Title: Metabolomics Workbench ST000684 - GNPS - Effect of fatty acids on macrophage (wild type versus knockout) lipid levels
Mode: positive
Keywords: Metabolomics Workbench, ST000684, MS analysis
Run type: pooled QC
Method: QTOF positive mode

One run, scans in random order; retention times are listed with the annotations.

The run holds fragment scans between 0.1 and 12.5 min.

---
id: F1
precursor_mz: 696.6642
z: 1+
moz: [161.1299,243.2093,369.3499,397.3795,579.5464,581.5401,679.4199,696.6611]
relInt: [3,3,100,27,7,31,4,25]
annotation: [null,null,"C27H45+","C29H49+","C41H71O+",null,null,"C47H86NO2+ (precursor)"]
-> Level 3: CE 20:1 | C47H82O2 | [M+NH4]+. Retention 11.26 min.

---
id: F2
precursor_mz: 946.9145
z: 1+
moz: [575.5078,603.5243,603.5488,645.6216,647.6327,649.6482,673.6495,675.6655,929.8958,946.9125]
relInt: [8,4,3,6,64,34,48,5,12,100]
annotation: [null,null,null,null,"C43H83O3+","C43H85O3+","C45H85O3+","C45H87O3+",null,"C61H120NO5+ (precursor)"]
-> Ion formula probably C61H120NO5+. Retention 11.76 min.

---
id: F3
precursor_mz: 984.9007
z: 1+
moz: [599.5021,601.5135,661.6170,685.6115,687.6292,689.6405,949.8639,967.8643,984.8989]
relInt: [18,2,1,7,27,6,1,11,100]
annotation: ["C39H67O4+","C39H69O4+",null,"C45H81O4+","C45H83O4+","C45H85O4+",null,"C63H115O6+ (NH3 lost)","C63H118NO6+ (precursor)"]
-> Level 3: TG 60:4 | C63H114O6 | [M+NH4]+. Retention 11.17 min.

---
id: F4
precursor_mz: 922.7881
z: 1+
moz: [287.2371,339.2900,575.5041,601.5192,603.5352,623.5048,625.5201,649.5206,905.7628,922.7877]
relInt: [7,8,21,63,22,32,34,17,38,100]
annotation: ["C20H31O+","C21H39O3+","C37H67O4+","C39H69O4+","C39H71O4+","C41H67O4+","C41H69O4+","C43H69O4+","C59H101O6+ (NH3 lost)","C59H104NO6+ (precursor)"]
-> Level 3: TG 56:7 | C59H100O6 | [M+NH4]+. Retention 10.19 min.

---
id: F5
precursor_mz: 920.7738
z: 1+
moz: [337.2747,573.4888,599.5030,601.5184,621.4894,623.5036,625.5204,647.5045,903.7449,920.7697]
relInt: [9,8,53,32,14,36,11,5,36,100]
annotation: ["C21H37O3+",null,"C39H67O4+","C39H69O4+","C41H65O4+","C41H67O4+","C41H69O4+","C43H67O4+","C59H99O6+ (NH3 lost)","C59H102NO6+ (precursor)"]
-> [M+NH4]+ of TG 56:8, C59H98O6 (rule-based lipid annotation). Only the total of carbons and double bonds is known. Retention 9.98 min.

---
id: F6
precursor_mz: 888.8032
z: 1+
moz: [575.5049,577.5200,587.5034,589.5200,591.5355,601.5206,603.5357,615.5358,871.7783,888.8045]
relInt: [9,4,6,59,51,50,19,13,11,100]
annotation: ["C37H67O4+","C37H69O4+","C38H67O4+","C38H69O4+","C38H71O4+","C39H69O4+","C39H71O4+","C40H71O4+","C56H103O6+ (NH3 lost)","C56H106NO6+ (precursor)"]
-> triacylglycerol; TG 53:3; C56H102O6; [M+NH4]+. Retention 10.53 min.

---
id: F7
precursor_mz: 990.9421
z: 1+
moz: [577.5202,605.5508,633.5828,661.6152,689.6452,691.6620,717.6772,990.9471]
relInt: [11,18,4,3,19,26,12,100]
annotation: ["C37H69O4+","C39H73O4+","C41H77O4+","C43H81O4+","C45H85O4+","C45H87O4+","C47H89O4+","C63H124NO6+ (precursor)"]
-> triacylglycerol; TG 60:1; C63H120O6; [M+NH4]+. Sum composition; the individual chains are not resolved. Retention 11.83 min.

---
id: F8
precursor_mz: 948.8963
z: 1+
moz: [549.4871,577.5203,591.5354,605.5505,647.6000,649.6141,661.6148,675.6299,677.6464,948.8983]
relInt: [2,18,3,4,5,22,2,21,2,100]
annotation: ["C35H65O4+","C37H69O4+","C38H71O4+","C39H73O4+","C42H79O4+","C42H81O4+","C43H81O4+","C44H83O4+","C44H85O4+","C60H118NO6+ (precursor)"]
-> Lipid: TG 57:1 (C60H114O6, [M+NH4]+). Retention 11.41 min.

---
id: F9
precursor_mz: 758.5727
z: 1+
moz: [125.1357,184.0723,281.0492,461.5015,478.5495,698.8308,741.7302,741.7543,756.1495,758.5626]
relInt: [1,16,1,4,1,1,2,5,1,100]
annotation: [null,"C5H15NO4P+",null,null,null,null,null,null,null,"C42H81NO8P+ (precursor)"]
-> Lipid: PC 34:2 (C42H80NO8P, [M+H]+). Retention 11.51 min.

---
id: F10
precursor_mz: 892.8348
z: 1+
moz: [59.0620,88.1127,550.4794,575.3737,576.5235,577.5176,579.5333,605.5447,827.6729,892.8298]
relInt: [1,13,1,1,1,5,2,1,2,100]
annotation: [null,null,"C34H64NO4+",null,null,"C37H69O4+","C37H71O4+","C39H73O4+",null,"C56H110NO6+ (precursor)"]
-> Composition C56H110NO6+; not identified further. Likely class: Glycerolipids. Retention 10.36 min.

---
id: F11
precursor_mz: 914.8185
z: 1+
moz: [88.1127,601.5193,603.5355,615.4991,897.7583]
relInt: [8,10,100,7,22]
annotation: [null,"C39H69O4+","C39H71O4+","C39H67O5+",null]
-> C58H108NO6+; most likely C58H104O6 as [M+NH4]+. No structure assigned. Retention 9.98 min.

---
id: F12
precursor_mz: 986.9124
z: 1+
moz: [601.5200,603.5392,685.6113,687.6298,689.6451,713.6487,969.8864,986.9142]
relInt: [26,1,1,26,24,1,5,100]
annotation: ["C39H69O4+",null,null,"C45H83O4+","C45H85O4+",null,"C63H117O6+ (NH3 lost)","C63H120NO6+ (precursor)"]
-> triacylglycerol; TG 60:3; C63H116O6; [M+NH4]+. Retention 11.36 min.

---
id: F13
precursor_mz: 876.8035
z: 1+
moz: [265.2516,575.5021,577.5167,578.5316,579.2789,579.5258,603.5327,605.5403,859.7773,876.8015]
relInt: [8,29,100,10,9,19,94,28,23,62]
annotation: ["C18H33O+","C37H67O4+","C37H69O4+",null,null,null,"C39H71O4+","C38H71NO4+•","C55H103O6+ (NH3 lost)","C55H106NO6+ (precursor)"]
-> Composition C55H106NO6+; not identified further. Likely class: Glycerolipids. Retention 10.57 min.

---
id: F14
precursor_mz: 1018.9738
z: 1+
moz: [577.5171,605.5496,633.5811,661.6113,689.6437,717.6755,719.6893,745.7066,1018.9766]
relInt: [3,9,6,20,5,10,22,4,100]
annotation: ["C37H69O4+","C39H73O4+","C41H77O4+","C43H81O4+","C45H85O4+","C47H89O4+","C47H91O4+","C49H93O4+","C65H128NO6+ (precursor)"]
-> Level 3: TG 62:1 | C65H124O6 | [M+NH4]+. Retention 12.15 min.

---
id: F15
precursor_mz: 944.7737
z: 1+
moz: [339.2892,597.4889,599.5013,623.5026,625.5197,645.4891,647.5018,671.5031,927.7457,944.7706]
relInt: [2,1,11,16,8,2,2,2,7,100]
annotation: ["C21H39O3+",null,"C39H67O4+","C41H67O4+","C41H69O4+","C43H65O4+","C43H67O4+","C45H67O4+","C61H99O6+ (NH3 lost)","C61H102NO6+ (precursor)"]
-> Lipid: TG 58:10 (C61H98O6, [M+NH4]+). Retention 9.99 min.

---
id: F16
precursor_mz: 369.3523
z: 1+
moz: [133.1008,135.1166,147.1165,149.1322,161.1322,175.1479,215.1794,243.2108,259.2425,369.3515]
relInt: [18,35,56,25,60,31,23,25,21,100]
annotation: ["C10H13+","C10H15+","C11H15+","C11H17+","C12H17+","C13H19+","C16H23+","C18H27+","C19H31+","C27H45+ (precursor)"]
-> Composition C27H45+; not identified further. Retention 10.88 min.

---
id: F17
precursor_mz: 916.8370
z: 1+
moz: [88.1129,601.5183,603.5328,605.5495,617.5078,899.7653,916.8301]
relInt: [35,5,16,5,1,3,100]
annotation: [null,"C39H69O4+","C39H71O4+","C39H73O4+",null,null,"C58H110NO6+ (precursor)"]
-> Composition C58H110NO6+; not identified further. Likely class: Glycerolipids. Retention 10.15 min.

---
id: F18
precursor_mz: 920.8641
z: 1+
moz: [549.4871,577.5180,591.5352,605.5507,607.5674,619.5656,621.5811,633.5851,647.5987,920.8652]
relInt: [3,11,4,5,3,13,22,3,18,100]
annotation: ["C35H65O4+","C37H69O4+","C38H71O4+","C39H73O4+","C39H75O4+","C40H75O4+","C40H77O4+",null,"C42H79O4+","C58H114NO6+ (precursor)"]
-> Level 3: TG 55:1 | C58H110O6 | [M+NH4]+. Retention 11.16 min.

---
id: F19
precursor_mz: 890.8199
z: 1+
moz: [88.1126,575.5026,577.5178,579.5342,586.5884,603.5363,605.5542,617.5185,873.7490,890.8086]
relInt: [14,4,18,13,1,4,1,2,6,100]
annotation: [null,"C37H67O4+","C37H69O4+","C37H71O4+","C40H76NO+","C39H71O4+",null,null,null,"C56H108NO6+ (precursor)"]
-> Composition C56H108NO6+; not identified further. Retention 10.15 min.

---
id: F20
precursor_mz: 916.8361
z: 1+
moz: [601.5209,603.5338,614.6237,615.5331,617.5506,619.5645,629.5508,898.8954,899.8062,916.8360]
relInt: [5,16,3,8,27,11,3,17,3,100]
annotation: ["C39H69O4+","C39H71O4+","C42H80NO+","C40H71O4+","C40H73O4+","C40H75O4+","C41H73O4+",null,"C58H107O6+ (NH3 lost)","C58H110NO6+ (precursor)"]
-> triacylglycerol; TG 55:3; C58H106O6; [M+NH4]+. Sum composition; the individual chains are not resolved. Retention 10.78 min.

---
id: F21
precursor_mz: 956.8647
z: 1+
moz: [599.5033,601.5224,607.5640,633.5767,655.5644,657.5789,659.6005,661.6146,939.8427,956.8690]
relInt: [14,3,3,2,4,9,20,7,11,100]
annotation: ["C39H67O4+",null,"C39H75O4+","C41H77O4+","C43H75O4+","C43H77O4+",null,"C43H81O4+",null,"C61H114NO6+ (precursor)"]
-> Composition C61H114NO6+; not identified further. Likely class: Glycerolipids. Retention 10.96 min.

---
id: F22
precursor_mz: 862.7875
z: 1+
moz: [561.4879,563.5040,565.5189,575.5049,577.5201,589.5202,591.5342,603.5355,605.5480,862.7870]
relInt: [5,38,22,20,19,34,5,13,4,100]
annotation: ["C36H65O4+","C36H67O4+","C36H69O4+","C37H67O4+","C37H69O4+","C38H69O4+","C38H71O4+","C39H71O4+","C39H73O4+","C54H104NO6+ (precursor)"]
-> Lipid: TG 51:2 (C54H100O6, [M+NH4]+). Only the total of carbons and double bonds is known. Retention 10.52 min.

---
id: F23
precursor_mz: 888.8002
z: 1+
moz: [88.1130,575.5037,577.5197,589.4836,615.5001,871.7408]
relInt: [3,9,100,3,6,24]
annotation: [null,"C37H67O4+","C37H69O4+",null,null,null]
-> C56H106NO6+; most likely C56H102O6 as [M+NH4]+. No structure assigned. Retention 9.94 min.

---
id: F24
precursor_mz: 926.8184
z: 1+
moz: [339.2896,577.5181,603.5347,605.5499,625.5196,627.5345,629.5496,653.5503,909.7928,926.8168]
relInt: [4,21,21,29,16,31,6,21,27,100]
annotation: ["C21H39O3+","C37H69O4+","C39H71O4+","C39H73O4+","C41H69O4+","C41H71O4+","C41H73O4+","C43H73O4+","C59H105O6+ (NH3 lost)","C59H108NO6+ (precursor)"]
-> Level 3: TG 56:5 | C59H104O6 | [M+NH4]+. Retention 10.54 min.

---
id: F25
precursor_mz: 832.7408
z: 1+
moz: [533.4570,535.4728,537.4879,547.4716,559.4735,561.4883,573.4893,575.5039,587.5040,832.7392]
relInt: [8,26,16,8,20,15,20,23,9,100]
annotation: ["C34H61O4+","C34H63O4+","C34H65O4+","C35H63O4+","C36H63O4+","C36H65O4+","C37H65O4+","C37H67O4+","C38H67O4+","C52H98NO6+ (precursor)"]
-> [M+NH4]+ of TG 49:3, C52H94O6 (rule-based lipid annotation). Only the total of carbons and double bonds is known. Retention 10.05 min.

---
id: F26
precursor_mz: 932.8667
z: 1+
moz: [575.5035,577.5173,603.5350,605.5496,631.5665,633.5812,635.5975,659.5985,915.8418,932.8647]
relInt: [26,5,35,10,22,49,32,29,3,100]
annotation: ["C37H67O4+","C37H69O4+","C39H71O4+","C39H73O4+","C41H75O4+","C41H77O4+","C41H79O4+","C43H79O4+",null,"C59H114NO6+ (precursor)"]
-> [M+NH4]+ of TG 56:2, C59H110O6 (rule-based lipid annotation). Retention 11.07 min.

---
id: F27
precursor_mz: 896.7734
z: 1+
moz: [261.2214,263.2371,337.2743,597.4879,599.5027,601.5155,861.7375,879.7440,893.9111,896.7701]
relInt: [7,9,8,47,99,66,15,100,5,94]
annotation: ["C18H29O+","C18H31O+","C21H37O3+","C39H65O4+","C39H67O4+","C39H69O4+",null,"C57H99O6+ (NH3 lost)",null,"C57H102NO6+ (precursor)"]
-> Lipid: TG 54:6 (C57H98O6, [M+NH4]+). Only the total of carbons and double bonds is known. Retention 10.01 min.

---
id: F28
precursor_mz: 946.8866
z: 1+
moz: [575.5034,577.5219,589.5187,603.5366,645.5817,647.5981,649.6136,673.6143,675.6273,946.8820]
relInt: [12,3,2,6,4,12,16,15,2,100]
annotation: ["C37H67O4+",null,"C38H69O4+","C39H71O4+","C42H77O4+","C42H79O4+","C42H81O4+","C44H81O4+","C44H83O4+","C60H116NO6+ (precursor)"]
-> [M+NH4]+ of TG 57:2, C60H112O6 (rule-based lipid annotation). Retention 11.20 min.

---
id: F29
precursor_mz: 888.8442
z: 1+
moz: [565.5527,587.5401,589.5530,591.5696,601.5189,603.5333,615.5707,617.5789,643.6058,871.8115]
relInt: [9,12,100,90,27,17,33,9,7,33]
annotation: ["C37H73O3+","C39H71O3+","C39H73O3+","C39H75O3+",null,"C39H71O4+","C41H75O3+",null,null,"C57H107O5+ (NH3 lost)"]
-> Ion formula probably C57H110NO5+. Retention 11.03 min.

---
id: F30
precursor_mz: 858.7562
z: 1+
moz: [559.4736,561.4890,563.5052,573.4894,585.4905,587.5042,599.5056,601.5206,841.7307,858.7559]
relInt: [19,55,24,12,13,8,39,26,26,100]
annotation: ["C36H63O4+","C36H65O4+","C36H67O4+","C37H65O4+",null,"C38H67O4+","C39H67O4+","C39H69O4+","C54H97O6+ (NH3 lost)","C54H100NO6+ (precursor)"]
-> triacylglycerol; TG 51:4; C54H96O6; [M+NH4]+. Only the total of carbons and double bonds is known. Retention 10.10 min.

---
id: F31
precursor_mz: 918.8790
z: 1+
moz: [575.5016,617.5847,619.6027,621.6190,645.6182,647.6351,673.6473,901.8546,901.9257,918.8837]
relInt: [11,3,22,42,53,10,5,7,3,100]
annotation: [null,"C41H77O3+","C41H79O3+","C41H81O3+","C43H81O3+","C43H83O3+","C45H85O3+","C59H113O5+ (NH3 lost)",null,"C59H116NO5+ (precursor)"]
-> Ion formula probably C59H116NO5+. Retention 11.50 min.

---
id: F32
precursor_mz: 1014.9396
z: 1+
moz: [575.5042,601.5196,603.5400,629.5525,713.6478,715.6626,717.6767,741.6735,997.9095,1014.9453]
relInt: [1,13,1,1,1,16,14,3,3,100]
annotation: ["C37H67O4+","C39H69O4+",null,"C41H73O4+",null,"C47H87O4+","C47H89O4+","C49H89O4+","C65H121O6+ (NH3 lost)","C65H124NO6+ (precursor)"]
-> Level 3: TG 62:3 | C65H120O6 | [M+NH4]+. Only the total of carbons and double bonds is known. Retention 11.67 min.

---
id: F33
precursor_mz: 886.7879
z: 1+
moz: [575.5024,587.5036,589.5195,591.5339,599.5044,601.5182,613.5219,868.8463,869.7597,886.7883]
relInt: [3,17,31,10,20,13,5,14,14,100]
annotation: ["C37H67O4+","C38H67O4+","C38H69O4+","C38H71O4+","C39H67O4+","C39H69O4+",null,null,"C56H101O6+ (NH3 lost)","C56H104NO6+ (precursor)"]
-> [M+NH4]+ of TG 53:4, C56H100O6 (rule-based lipid annotation). Retention 10.36 min.

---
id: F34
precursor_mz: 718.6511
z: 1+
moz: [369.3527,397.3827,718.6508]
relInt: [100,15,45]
annotation: ["C27H45+","C29H49+","C49H84NO2+ (precursor)"]
-> Level 3: CE 22:4 | C49H80O2 | [M+NH4]+. Double-bond position and branching are not determined. Retention 10.84 min.
